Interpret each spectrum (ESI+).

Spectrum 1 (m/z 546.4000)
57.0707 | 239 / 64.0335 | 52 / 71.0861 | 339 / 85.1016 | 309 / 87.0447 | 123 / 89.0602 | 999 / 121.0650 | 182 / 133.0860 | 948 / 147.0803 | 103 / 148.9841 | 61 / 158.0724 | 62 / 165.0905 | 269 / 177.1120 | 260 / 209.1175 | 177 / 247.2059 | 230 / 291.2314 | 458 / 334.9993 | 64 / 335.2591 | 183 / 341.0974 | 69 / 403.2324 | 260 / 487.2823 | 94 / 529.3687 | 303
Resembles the [M+NH4]+ spectrum of Nonoxynol-9 (CCCCCCCCCc1ccc(OCCOCCOCCOCCOCCOCCOCCOCCOCCO)cc1, m/z 634.4525); the precursor differs by -C4H8O2. Ion C29H56NO8+, neutral C29H52O8. The formula is firmer than the structure. Retention 7.3 min.
Fragment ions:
  m/z 57.0707 C4H9+
  m/z 71.0861 C5H11+
  m/z 85.1016 C6H13+
  m/z 87.0447 C4H7O2+
  m/z 121.0650 C8H9O+
  m/z 147.0803 C10H11O+
  m/z 165.0905 C10H13O2+
  m/z 209.1175 C12H17O3+
  m/z 247.2059 C17H27O+
  m/z 291.2314 C19H31O2+
  m/z 403.2324 C20H35O8+

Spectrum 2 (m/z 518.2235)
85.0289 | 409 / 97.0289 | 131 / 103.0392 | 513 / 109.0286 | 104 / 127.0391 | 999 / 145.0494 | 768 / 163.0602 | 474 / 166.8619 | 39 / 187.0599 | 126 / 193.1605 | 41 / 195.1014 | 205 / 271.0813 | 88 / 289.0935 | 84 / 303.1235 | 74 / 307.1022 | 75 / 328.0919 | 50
C23H36NO12+; most likely C23H32O12 as [M+NH4]+. No structure assigned. Class: Saccharolipids. Retention 5.3 min.
Ranked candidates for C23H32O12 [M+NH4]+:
  0.22 C=CCc1cc(OC)c(OC2OC(COC(=O)CC(C)(O)CC(=O)O)C(O)C(O)C2O)c(OC)c1 (in silico)
  0.78 something else
Fragment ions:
  m/z 85.0289 C4H5O2+
  m/z 97.0289 C5H5O2+
  m/z 103.0392 C4H7O3+
  m/z 109.0286 C6H5O2+
  m/z 127.0391 C6H7O3+
  m/z 145.0494 C6H9O4+
  m/z 163.0602 C6H11O5+
  m/z 187.0599 C8H11O5+
  m/z 195.1014 C11H15O3+
  m/z 271.0813 C12H15O7+
  m/z 289.0935 C12H17O8+
  m/z 307.1022 C12H19O9+

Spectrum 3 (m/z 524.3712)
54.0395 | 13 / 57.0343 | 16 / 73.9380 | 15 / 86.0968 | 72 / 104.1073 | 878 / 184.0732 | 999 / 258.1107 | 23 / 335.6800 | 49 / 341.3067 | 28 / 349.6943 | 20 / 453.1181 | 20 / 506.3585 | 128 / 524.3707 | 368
[M+H]+ of LPC 18:0, C26H54NO7P (rule-based lipid annotation). Branching and the place of the chain on the backbone are not determined. Retention 7.3 min.
Fragment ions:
  m/z 86.0968 C5H12N+
  m/z 104.1073 C5H14NO+
  m/z 184.0732 C5H15NO4P+
  m/z 506.3585 C26H53NO6P+ (H2O lost)
  m/z 524.3707 C26H55NO7P+ (precursor)

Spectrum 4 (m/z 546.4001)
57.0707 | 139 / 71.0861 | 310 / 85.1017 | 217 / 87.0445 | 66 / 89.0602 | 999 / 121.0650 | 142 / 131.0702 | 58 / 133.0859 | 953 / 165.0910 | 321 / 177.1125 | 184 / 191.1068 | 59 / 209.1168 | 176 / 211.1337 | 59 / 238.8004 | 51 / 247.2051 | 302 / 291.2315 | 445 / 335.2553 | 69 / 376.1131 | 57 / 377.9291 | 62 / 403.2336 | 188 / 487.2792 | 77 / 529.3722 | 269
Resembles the [M+NH4]+ spectrum of Nonoxynol-9 (CCCCCCCCCc1ccc(OCCOCCOCCOCCOCCOCCOCCOCCOCCO)cc1, m/z 634.4525); the precursor differs by -C4H8O2. Ion C29H56NO8+, neutral C29H52O8. The formula is firmer than the structure. Retention 7.3 min.
Fragment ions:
  m/z 57.0707 C4H9+
  m/z 71.0861 C5H11+
  m/z 85.1017 C6H13+
  m/z 87.0445 C4H7O2+
  m/z 121.0650 C8H9O+
  m/z 131.0702 C6H11O3+
  m/z 165.0910 C10H13O2+
  m/z 191.1068 C12H15O2+
  m/z 209.1168 C12H17O3+
  m/z 211.1337 C12H19O3+
  m/z 247.2051 C17H27O+
  m/z 291.2315 C19H31O2+
  m/z 403.2336 C20H35O8+
  m/z 529.3722 C29H53O8+ (NH3 lost)

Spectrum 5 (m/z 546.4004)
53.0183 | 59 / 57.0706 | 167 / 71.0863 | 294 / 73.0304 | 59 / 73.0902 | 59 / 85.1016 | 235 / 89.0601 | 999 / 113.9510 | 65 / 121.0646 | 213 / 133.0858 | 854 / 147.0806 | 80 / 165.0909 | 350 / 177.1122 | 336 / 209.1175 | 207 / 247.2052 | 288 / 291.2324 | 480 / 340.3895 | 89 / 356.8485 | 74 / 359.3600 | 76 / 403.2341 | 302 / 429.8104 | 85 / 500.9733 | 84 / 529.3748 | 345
Level 3: related to the [M+NH4]+ ion of Nonoxynol-9, CCCCCCCCCc1ccc(OCCOCCOCCOCCOCCOCCOCCOCCOCCO)cc1, with -C4H8O2 (-88.0524 Da). That gives C29H52O8 ([M+NH4]+). The link is tentative. Retention 7.3 min.
Fragment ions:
  m/z 57.0706 C4H9+
  m/z 71.0863 C5H11+
  m/z 85.1016 C6H13+
  m/z 121.0646 C8H9O+
  m/z 147.0806 C10H11O+
  m/z 165.0909 C10H13O2+
  m/z 209.1175 C12H17O3+
  m/z 247.2052 C17H27O+
  m/z 291.2324 C19H31O2+
  m/z 403.2341 C20H35O8+
  m/z 529.3748 C29H53O8+ (NH3 lost)

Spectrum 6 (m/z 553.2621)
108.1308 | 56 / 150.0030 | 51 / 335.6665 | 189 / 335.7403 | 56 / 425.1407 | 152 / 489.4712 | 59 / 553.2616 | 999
No annotation. Retention 6.7 min.

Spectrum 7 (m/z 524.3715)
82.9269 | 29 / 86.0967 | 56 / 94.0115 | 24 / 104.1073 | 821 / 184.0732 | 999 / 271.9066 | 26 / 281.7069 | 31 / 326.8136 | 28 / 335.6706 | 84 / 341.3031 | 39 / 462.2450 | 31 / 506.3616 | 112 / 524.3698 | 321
Fragments are those of a lysophosphatidylcholine. Mass fits LPC 18:0, C26H54NO7P, as [M+H]+. Retention 7.3 min.
Fragment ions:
  m/z 86.0967 C5H12N+
  m/z 104.1073 C5H14NO+
  m/z 184.0732 C5H15NO4P+
  m/z 506.3616 C26H53NO6P+ (H2O lost)
  m/z 524.3698 C26H55NO7P+ (precursor)

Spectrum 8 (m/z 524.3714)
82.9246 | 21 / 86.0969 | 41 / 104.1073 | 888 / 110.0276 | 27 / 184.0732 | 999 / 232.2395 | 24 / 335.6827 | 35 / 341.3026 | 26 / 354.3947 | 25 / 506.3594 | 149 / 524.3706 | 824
lysophosphatidylcholine; LPC 18:0; C26H54NO7P; [M+H]+. Branching and the place of the chain on the backbone are not determined. Retention 7.3 min.
Fragment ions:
  m/z 86.0969 C5H12N+
  m/z 104.1073 C5H14NO+
  m/z 184.0732 C5H15NO4P+
  m/z 506.3594 C26H53NO6P+ (H2O lost)
  m/z 524.3706 C26H55NO7P+ (precursor)

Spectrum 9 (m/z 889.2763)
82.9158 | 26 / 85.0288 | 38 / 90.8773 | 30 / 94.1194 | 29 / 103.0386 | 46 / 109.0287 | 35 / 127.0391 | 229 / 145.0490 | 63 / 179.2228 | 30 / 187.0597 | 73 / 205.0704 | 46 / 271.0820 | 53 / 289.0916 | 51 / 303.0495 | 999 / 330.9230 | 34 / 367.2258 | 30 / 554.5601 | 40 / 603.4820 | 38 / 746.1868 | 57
Unknown. Retention 5.6 min.

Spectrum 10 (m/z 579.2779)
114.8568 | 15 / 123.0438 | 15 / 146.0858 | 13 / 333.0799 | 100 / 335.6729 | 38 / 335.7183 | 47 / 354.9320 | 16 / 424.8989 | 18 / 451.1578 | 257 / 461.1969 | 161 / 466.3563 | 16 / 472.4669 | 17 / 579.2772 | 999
No annotation. Retention 6.9 min.

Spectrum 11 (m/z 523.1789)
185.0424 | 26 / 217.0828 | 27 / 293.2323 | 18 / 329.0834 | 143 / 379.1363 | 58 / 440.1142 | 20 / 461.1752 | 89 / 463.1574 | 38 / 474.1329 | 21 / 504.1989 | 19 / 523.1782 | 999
C23H32NaO12+; most likely C23H32O12 as [M+Na]+. No structure assigned. Retention 5.4 min.
Ranked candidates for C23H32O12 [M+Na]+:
  0.17 CC=Cc1cc(OC)c(OC2OC(COC(=O)CC(C)(O)CC(=O)O)C(O)C(O)C2O)c(OC)c1 (in silico)
  0.83 something else
Fragment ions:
  m/z 185.0424 C6H10NaO5+
  m/z 217.0828 C11H14NaO3+
  m/z 329.0834 C12H18NaO9+
  m/z 379.1363 C17H24NaO8+
  m/z 463.1574 C21H28NaO10+ (C2H4O2 lost)
  m/z 523.1782 C23H32NaO12+ (precursor)

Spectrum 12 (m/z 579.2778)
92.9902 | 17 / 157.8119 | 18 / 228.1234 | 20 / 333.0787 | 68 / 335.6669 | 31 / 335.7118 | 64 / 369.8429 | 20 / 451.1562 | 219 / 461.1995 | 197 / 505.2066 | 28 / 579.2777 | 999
Not annotated. Retention 6.9 min.

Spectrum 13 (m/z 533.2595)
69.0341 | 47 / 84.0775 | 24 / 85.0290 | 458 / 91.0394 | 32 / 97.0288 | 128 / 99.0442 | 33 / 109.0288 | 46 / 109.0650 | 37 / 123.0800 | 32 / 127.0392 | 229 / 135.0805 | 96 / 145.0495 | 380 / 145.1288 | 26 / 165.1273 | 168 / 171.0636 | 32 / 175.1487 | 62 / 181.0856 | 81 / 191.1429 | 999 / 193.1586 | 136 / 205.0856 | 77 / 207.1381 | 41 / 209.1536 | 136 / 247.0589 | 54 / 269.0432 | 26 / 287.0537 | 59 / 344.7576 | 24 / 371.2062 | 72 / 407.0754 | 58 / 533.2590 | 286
The ion is C25H41O12+. Retention 5.4 min.
Fragment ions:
  m/z 69.0341 C4H5O+
  m/z 85.0290 C4H5O2+
  m/z 97.0288 C5H5O2+
  m/z 109.0288 C6H5O2+
  m/z 127.0392 C6H7O3+
  m/z 135.0805 C9H11O+
  m/z 145.0495 C6H9O4+
  m/z 165.1273 C11H17O+
  m/z 175.1487 C13H19+
  m/z 181.0856 C10H13O3+
  m/z 191.1429 C13H19O+
  m/z 193.1586 C13H21O+
  m/z 205.0856 C12H13O3+
  m/z 207.1381 C13H19O2+
  m/z 209.1536 C13H21O2+
  m/z 371.2062 C19H31O7+
  m/z 533.2590 C25H41O12+ (precursor)

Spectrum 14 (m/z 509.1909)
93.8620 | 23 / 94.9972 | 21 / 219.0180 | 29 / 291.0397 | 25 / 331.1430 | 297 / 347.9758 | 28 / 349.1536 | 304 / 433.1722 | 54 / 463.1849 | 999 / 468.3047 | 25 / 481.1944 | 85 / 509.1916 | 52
No confident match or formula. Retention 5.5 min.

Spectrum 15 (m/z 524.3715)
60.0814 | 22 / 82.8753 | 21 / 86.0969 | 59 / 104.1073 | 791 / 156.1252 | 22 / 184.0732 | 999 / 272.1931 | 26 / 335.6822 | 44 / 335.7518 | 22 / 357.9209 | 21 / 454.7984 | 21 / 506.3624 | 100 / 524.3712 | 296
LPC 18:0, C26H54NO7P, [M+H]+; lysophosphatidylcholine by its class-specific fragments. Retention 7.3 min.
Fragment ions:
  m/z 86.0969 C5H12N+
  m/z 104.1073 C5H14NO+
  m/z 184.0732 C5H15NO4P+
  m/z 506.3624 C26H53NO6P+ (H2O lost)
  m/z 524.3712 C26H55NO7P+ (precursor)

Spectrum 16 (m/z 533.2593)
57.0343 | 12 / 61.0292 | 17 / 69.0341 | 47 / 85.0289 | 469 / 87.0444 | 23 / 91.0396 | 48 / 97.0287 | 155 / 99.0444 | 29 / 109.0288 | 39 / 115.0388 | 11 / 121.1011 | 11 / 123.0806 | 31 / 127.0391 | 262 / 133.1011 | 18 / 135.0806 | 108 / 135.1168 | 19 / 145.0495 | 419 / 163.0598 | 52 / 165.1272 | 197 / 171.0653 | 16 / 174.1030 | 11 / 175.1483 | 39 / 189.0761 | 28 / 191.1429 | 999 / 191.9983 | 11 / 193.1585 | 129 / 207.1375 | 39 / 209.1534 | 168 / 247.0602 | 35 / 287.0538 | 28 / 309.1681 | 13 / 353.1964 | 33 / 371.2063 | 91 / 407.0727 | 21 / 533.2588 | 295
The ion is C25H41O12+. Retention 5.4 min.
Fragment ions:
  m/z 69.0341 C4H5O+
  m/z 85.0289 C4H5O2+
  m/z 91.0396 C3H7O3+
  m/z 97.0287 C5H5O2+
  m/z 127.0391 C6H7O3+
  m/z 135.0806 C9H11O+
  m/z 145.0495 C6H9O4+
  m/z 163.0598 C6H11O5+
  m/z 165.1272 C11H17O+
  m/z 191.1429 C13H19O+
  m/z 193.1585 C13H21O+
  m/z 209.1534 C13H21O2+
  m/z 371.2063 C19H31O7+
  m/z 533.2588 C25H41O12+ (precursor)

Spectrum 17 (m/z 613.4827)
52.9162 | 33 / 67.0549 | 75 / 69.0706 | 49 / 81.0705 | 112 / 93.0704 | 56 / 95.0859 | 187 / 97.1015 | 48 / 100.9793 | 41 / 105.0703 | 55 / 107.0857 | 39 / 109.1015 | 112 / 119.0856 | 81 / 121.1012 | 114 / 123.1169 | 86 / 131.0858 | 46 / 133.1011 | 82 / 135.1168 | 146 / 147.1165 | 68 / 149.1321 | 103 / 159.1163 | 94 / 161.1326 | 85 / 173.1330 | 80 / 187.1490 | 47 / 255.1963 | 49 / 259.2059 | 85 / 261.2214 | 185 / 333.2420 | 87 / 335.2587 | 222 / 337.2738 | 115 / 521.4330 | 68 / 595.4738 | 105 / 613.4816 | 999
C39H65O5+; most likely C39H64O5 as [M+H]+. No structure assigned. Retention 7.4 min.
Fragment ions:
  m/z 67.0549 C5H7+
  m/z 69.0706 C5H9+
  m/z 81.0705 C6H9+
  m/z 93.0704 C7H9+
  m/z 95.0859 C7H11+
  m/z 97.1015 C7H13+
  m/z 105.0703 C8H9+
  m/z 107.0857 C8H11+
  m/z 109.1015 C8H13+
  m/z 119.0856 C9H11+
  m/z 121.1012 C9H13+
  m/z 123.1169 C9H15+
  m/z 131.0858 C10H11+
  m/z 133.1011 C10H13+
  m/z 135.1168 C10H15+
  m/z 147.1165 C11H15+
  m/z 149.1321 C11H17+
  m/z 159.1163 C12H15+
  m/z 161.1326 C12H17+
  m/z 173.1330 C13H17+
  m/z 187.1490 C14H19+
  m/z 255.1963 C15H27O3+
  m/z 259.2059 C18H27O+
  m/z 261.2214 C18H29O+
  m/z 333.2420 C21H33O3+
  m/z 335.2587 C21H35O3+
  m/z 337.2738 C21H37O3+
  m/z 595.4738 C39H63O4+ (H2O lost)
  m/z 613.4816 C39H65O5+ (precursor)

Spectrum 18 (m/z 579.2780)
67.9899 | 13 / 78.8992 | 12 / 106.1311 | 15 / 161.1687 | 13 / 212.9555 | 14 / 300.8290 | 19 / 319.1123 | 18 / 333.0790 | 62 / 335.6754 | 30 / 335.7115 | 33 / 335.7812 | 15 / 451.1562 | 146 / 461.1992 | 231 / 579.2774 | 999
No annotation. Retention 7.1 min.

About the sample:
Source: Vaccinium macrocarpon
Instrument: Orbitrap Fusion
Sample: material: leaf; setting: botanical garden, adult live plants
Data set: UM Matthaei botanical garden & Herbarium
